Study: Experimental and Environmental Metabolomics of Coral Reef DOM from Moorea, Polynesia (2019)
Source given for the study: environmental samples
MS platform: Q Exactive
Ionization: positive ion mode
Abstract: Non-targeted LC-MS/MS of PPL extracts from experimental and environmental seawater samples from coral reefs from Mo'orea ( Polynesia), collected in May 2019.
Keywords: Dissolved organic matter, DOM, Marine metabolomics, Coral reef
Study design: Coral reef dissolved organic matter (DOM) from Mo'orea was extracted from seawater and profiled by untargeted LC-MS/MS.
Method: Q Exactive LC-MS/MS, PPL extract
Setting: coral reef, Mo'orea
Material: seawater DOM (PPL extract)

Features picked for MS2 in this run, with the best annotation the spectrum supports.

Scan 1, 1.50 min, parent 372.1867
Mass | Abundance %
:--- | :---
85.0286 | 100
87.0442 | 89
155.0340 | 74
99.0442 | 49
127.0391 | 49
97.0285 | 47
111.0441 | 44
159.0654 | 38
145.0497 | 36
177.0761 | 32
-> C14H30NO10+; most likely C14H26O10 as [M+NH4]+. No structure assigned. Likely class: Organooxygen compounds. Estimated probability 0.98.
Peak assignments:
- 85.0286 C4H5O2+
- 87.0442 C4H7O2+
- 97.0285 C5H5O2+
- 99.0442 C5H7O2+
- 111.0441 C6H7O2+
- 127.0391 C6H7O3+
- 145.0497 C6H9O4+
- 155.0340 C7H7O4+
- 159.0654 C7H11O4+
- 177.0761 C7H13O5+

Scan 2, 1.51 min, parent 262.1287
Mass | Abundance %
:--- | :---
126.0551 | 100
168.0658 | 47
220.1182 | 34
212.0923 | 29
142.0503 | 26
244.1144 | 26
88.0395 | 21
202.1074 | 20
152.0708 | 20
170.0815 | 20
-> Ion formula C11H20NO6+; adduct and structure open. Estimated probability 1.00.
Peak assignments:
- 88.0395 C3H6NO2+
- 126.0551 C6H8NO2+
- 142.0503 C6H8NO3+
- 152.0708 C8H10NO2+
- 168.0658 C8H10NO3+ (C3H10O3 lost)
- 170.0815 C8H12NO3+ (C3H8O3 lost)
- 202.1074 C9H16NO4+ (C2H4O2 lost)
- 212.0923 C10H14NO4+ (CH6O2 lost)
- 220.1182 C9H18NO5+ (C2H2O lost)

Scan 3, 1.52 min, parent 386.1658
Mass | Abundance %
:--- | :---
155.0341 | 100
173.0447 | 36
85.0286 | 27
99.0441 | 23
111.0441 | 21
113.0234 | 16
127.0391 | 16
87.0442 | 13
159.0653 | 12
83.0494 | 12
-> C14H28NO11+; most likely C14H24O11 as [M+NH4]+. No structure assigned. Likely class: Organooxygen compounds. Estimated probability 1.00.
Peak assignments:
- 83.0494 C5H7O+
- 85.0286 C4H5O2+
- 87.0442 C4H7O2+
- 99.0441 C5H7O2+
- 111.0441 C6H7O2+
- 113.0234 C5H5O3+
- 127.0391 C6H7O3+
- 155.0341 C7H7O4+
- 159.0653 C7H11O4+
- 173.0447 C7H9O5+

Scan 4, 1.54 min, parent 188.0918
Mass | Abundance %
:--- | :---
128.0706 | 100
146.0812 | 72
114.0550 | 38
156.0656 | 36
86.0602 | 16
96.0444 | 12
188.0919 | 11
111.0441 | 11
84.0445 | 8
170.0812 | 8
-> Ion formula C8H14NO4+; adduct and structure open. Likely class: Organooxygen compounds. Estimated probability 1.00.
Peak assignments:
- 84.0445 C4H6NO+
- 86.0602 C4H8NO+
- 96.0444 C5H6NO+ (C3H8O3 lost)
- 111.0441 C6H7O2+ (C2H7NO2 lost)
- 114.0550 C5H8NO2+ (C3H6O2 lost)
- 128.0706 C6H10NO2+ (C2H4O2 lost)
- 146.0812 C6H12NO3+ (C2H2O lost)
- 156.0656 C7H10NO3+ (CH4O lost)
- 170.0812 C8H12NO3+ (H2O lost)
- 188.0919 C8H14NO4+ precursor

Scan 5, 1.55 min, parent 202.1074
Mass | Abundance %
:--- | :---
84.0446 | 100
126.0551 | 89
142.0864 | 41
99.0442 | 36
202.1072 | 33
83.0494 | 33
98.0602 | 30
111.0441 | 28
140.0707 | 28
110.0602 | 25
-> Ion formula C9H16NO4+; adduct and structure open. Estimated probability 1.00.
Peak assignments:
- 83.0494 C5H7O+
- 84.0446 C4H6NO+
- 98.0602 C5H8NO+
- 99.0442 C5H7O2+
- 110.0602 C6H8NO+ (C3H8O3 lost)
- 111.0441 C6H7O2+ (C3H9NO2 lost)
- 126.0551 C6H8NO2+ (C3H8O2 lost)
- 140.0707 C7H10NO2+ (C2H6O2 lost)
- 142.0864 C7H12NO2+ (C2H4O2 lost)
- 202.1072 C9H16NO4+ precursor

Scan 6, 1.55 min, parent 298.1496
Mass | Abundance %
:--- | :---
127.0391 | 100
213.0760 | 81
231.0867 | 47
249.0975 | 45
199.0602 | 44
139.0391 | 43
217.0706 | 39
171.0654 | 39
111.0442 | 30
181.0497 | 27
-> C11H24NO8+; most likely C11H20O8 as [M+NH4]+. No structure assigned. Estimated probability 0.97.
Peak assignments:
- 111.0442 C6H7O2+
- 127.0391 C6H7O3+
- 139.0391 C7H7O3+
- 171.0654 C8H11O4+
- 181.0497 C9H9O4+
- 199.0602 C9H11O5+ (C2H13NO3 lost)
- 213.0760 C10H13O5+ (CH11NO3 lost)
- 217.0706 C9H13O6+ (C2H11NO2 lost)
- 231.0867 C10H15O6+ (CH9NO2 lost)
- 249.0975 C10H17O7+ (CH7NO lost)

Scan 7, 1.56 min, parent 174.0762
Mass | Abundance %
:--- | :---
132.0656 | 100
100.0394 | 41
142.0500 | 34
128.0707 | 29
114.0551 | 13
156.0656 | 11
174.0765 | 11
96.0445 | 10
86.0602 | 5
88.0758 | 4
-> C7H12NO4+; most likely C7H11NO4 as [M+H]+. No structure assigned. Estimated probability 0.99.
Peak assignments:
- 86.0602 C4H8NO+ (C3H4O3 lost)
- 88.0758 C4H10NO+ (C3H2O3 lost)
- 96.0445 C5H6NO+ (C2H6O3 lost)
- 100.0394 C4H6NO2+ (C3H6O2 lost)
- 114.0551 C5H8NO2+ (C2H4O2 lost)
- 128.0707 C6H10NO2+ (CH2O2 lost)
- 132.0656 C5H10NO3+ (C2H2O lost)
- 142.0500 C6H8NO3+ (CH4O lost)
- 156.0656 C7H10NO3+ (H2O lost)
- 174.0765 C7H12NO4+ precursor

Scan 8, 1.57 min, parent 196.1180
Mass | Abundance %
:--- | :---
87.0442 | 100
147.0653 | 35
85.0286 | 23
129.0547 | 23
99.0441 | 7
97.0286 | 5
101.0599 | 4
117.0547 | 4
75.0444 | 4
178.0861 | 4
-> Ion formula C7H18NO5+; adduct and structure open. Likely class: Organooxygen compounds. Estimated probability 1.00.
Peak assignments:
- 75.0444 C3H7O2+
- 85.0286 C4H5O2+
- 87.0442 C4H7O2+
- 97.0286 C5H5O2+ (C2H13NO3 lost)
- 99.0441 C5H7O2+ (C2H11NO3 lost)
- 101.0599 C5H9O2+ (C2H9NO3 lost)
- 117.0547 C5H9O3+ (C2H9NO2 lost)
- 129.0547 C6H9O3+ (CH9NO2 lost)
- 147.0653 C6H11O4+ (CH7NO lost)

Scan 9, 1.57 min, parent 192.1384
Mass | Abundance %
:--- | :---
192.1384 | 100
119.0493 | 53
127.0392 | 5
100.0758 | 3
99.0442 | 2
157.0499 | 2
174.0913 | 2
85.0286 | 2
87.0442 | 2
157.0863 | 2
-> Ion formula C12H18NO+; adduct and structure open. Likely class: Benzene and substituted derivatives. Estimated probability 1.00.
Peak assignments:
- 100.0758 C5H10NO+ (C7H8 lost)
- 119.0493 C8H7O+ (C4H11N lost)
- 192.1384 C12H18NO+ precursor

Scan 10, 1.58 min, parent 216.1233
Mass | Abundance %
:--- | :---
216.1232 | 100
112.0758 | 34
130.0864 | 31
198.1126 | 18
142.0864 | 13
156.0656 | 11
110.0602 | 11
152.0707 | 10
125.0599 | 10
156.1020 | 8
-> C10H18NO4+; most likely C10H17NO4 as [M+H]+. No structure assigned. Estimated probability 0.87.
Peak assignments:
- 110.0602 C6H8NO+
- 112.0758 C6H10NO+
- 125.0599 C7H9O2+ (C3H9NO2 lost)
- 130.0864 C6H12NO2+ (C4H6O2 lost)
- 142.0864 C7H12NO2+ (C3H6O2 lost)
- 152.0707 C8H10NO2+ (C2H8O2 lost)
- 156.0656 C7H10NO3+ (C3H8O lost)
- 156.1020 C8H14NO2+ (C2H4O2 lost)
- 198.1126 C10H16NO3+ (H2O lost)
- 216.1232 C10H18NO4+ precursor

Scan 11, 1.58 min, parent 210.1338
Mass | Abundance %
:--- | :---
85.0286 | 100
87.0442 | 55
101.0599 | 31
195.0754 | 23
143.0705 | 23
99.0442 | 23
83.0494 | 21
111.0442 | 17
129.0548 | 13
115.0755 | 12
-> C8H20NO5+; most likely C8H16O5 as [M+NH4]+. No structure assigned. Likely class: Organooxygen compounds. Estimated probability 0.99.
Peak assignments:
- 83.0494 C5H7O+
- 85.0286 C4H5O2+
- 87.0442 C4H7O2+
- 99.0442 C5H7O2+
- 101.0599 C5H9O2+
- 111.0442 C6H7O2+ (C2H13NO3 lost)
- 115.0755 C6H11O2+ (C2H9NO3 lost)
- 129.0548 C6H9O3+ (C2H11NO2 lost)
- 143.0705 C7H11O3+ (CH9NO2 lost)

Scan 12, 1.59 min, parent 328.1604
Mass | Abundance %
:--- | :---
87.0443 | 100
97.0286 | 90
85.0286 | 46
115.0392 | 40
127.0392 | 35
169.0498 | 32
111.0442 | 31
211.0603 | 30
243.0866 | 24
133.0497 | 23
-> C12H26NO9+; most likely C12H22O9 as [M+NH4]+. No structure assigned. Likely class: Organooxygen compounds. Estimated probability 0.98.
Peak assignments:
- 85.0286 C4H5O2+
- 87.0443 C4H7O2+
- 97.0286 C5H5O2+
- 111.0442 C6H7O2+
- 115.0392 C5H7O3+
- 127.0392 C6H7O3+
- 133.0497 C5H9O4+
- 169.0498 C8H9O4+
- 211.0603 C10H11O5+
- 243.0866 C11H15O6+ (CH11NO3 lost)

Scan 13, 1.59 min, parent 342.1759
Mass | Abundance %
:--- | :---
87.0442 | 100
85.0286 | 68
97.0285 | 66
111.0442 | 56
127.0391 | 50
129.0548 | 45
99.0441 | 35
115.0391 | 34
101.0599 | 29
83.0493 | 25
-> C13H28NO9+; most likely C13H24O9 as [M+NH4]+. No structure assigned. Likely class: Organooxygen compounds. Estimated probability 0.93.
Peak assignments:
- 83.0493 C5H7O+
- 85.0286 C4H5O2+
- 87.0442 C4H7O2+
- 97.0285 C5H5O2+
- 99.0441 C5H7O2+
- 101.0599 C5H9O2+
- 111.0442 C6H7O2+
- 115.0391 C5H7O3+
- 127.0391 C6H7O3+
- 129.0548 C6H9O3+

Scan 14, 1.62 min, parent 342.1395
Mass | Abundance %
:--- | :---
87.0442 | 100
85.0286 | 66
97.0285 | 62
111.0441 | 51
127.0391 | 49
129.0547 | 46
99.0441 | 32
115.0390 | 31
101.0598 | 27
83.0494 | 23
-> C12H24NO10+; most likely C12H20O10 as [M+NH4]+. No structure assigned. Estimated probability 0.95.
Peak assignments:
- 83.0494 C5H7O+
- 85.0286 C4H5O2+
- 87.0442 C4H7O2+
- 97.0285 C5H5O2+
- 99.0441 C5H7O2+
- 101.0598 C5H9O2+
- 111.0441 C6H7O2+
- 115.0390 C5H7O3+
- 127.0391 C6H7O3+
- 129.0547 C6H9O3+

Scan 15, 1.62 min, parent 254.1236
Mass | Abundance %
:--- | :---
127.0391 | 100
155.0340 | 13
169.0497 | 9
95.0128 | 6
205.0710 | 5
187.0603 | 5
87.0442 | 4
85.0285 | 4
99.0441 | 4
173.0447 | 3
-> C9H20NO7+; most likely C9H16O7 as [M+NH4]+. No structure assigned. Estimated probability 0.95.
Peak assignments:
- 85.0285 C4H5O2+
- 87.0442 C4H7O2+
- 95.0128 C5H3O2+
- 127.0391 C6H7O3+
- 155.0340 C7H7O4+ (C2H13NO3 lost)
- 169.0497 C8H9O4+ (CH11NO3 lost)
- 187.0603 C8H11O5+ (CH9NO2 lost)
- 205.0710 C8H13O6+ (CH7NO lost)

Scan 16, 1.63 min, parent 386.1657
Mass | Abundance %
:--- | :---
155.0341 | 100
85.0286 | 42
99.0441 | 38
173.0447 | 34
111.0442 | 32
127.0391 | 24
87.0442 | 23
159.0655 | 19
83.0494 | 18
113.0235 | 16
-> C14H28NO11+; most likely C14H24O11 as [M+NH4]+. No structure assigned. Likely class: Organooxygen compounds. Estimated probability 0.99.
Peak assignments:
- 83.0494 C5H7O+
- 85.0286 C4H5O2+
- 87.0442 C4H7O2+
- 99.0441 C5H7O2+
- 111.0442 C6H7O2+
- 113.0235 C5H5O3+
- 127.0391 C6H7O3+
- 155.0341 C7H7O4+
- 159.0655 C7H11O4+
- 173.0447 C7H9O5+

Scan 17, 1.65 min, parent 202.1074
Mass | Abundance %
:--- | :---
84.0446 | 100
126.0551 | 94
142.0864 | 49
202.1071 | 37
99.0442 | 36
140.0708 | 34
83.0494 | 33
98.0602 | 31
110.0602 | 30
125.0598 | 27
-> Ion formula C9H16NO4+; adduct and structure open. Possibly formed in the source. Estimated probability 1.00.
Peak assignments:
- 83.0494 C5H7O+
- 84.0446 C4H6NO+
- 98.0602 C5H8NO+
- 99.0442 C5H7O2+
- 110.0602 C6H8NO+ (C3H8O3 lost)
- 125.0598 C7H9O2+ (C2H7NO2 lost)
- 126.0551 C6H8NO2+ (C3H8O2 lost)
- 140.0708 C7H10NO2+ (C2H6O2 lost)
- 142.0864 C7H12NO2+ (C2H4O2 lost)
- 202.1071 C9H16NO4+ precursor

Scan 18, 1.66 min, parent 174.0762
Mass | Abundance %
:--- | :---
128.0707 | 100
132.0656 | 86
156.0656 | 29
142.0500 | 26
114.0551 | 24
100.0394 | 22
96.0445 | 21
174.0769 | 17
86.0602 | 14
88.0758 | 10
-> C7H12NO4+; most likely C7H11NO4 as [M+H]+. No structure assigned. Likely class: Carboxylic acids and derivatives. Estimated probability 1.00.
Peak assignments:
- 86.0602 C4H8NO+ (C3H4O3 lost)
- 88.0758 C4H10NO+ (C3H2O3 lost)
- 96.0445 C5H6NO+ (C2H6O3 lost)
- 100.0394 C4H6NO2+ (C3H6O2 lost)
- 114.0551 C5H8NO2+ (C2H4O2 lost)
- 128.0707 C6H10NO2+ (CH2O2 lost)
- 132.0656 C5H10NO3+ (C2H2O lost)
- 142.0500 C6H8NO3+ (CH4O lost)
- 156.0656 C7H10NO3+ (H2O lost)
- 174.0769 C7H12NO4+ precursor

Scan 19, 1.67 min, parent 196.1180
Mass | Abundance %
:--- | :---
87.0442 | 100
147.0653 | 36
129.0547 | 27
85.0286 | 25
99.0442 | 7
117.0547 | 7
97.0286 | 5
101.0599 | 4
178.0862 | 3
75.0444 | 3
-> C7H18NO5+; most likely C7H14O5 as [M+NH4]+. No structure assigned. Likely class: Organooxygen compounds. Estimated probability 0.94.
Candidates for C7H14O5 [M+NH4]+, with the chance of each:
- 2-(dimethoxymethyl)oxolane-3,4-diol, COC(OC)C1OCC(O)C1O 0.04
- 5-(hydroxymethyl)-2,4-dimethoxyoxolan-3-ol, COC1OC(CO)C(OC)C1O 0.03
- 2-(hydroxymethyl)-4,5-dimethoxyoxolan-3-ol, COC1OC(CO)C(O)C1OC 0.03
- other 0.90
Peak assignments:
- 85.0286 C4H5O2+
- 87.0442 C4H7O2+
- 97.0286 C5H5O2+ (C2H13NO3 lost)
- 99.0442 C5H7O2+ (C2H11NO3 lost)
- 101.0599 C5H9O2+ (C2H9NO3 lost)
- 117.0547 C5H9O3+ (C2H9NO2 lost)
- 129.0547 C6H9O3+ (CH9NO2 lost)
- 147.0653 C6H11O4+ (CH7NO lost)

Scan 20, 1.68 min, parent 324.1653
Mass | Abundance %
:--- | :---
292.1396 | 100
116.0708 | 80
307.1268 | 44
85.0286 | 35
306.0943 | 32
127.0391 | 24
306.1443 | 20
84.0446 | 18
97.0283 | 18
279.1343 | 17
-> Ion formula C13H26NO8+; adduct and structure open. This ion alone may not settle the call. Estimated probability 0.92.
Peak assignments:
- 84.0446 C4H6NO+
- 85.0286 C4H5O2+
- 97.0283 C5H5O2+
- 116.0708 C5H10NO2+
- 127.0391 C6H7O3+
- 292.1396 C12H22NO7+ (CH4O lost)
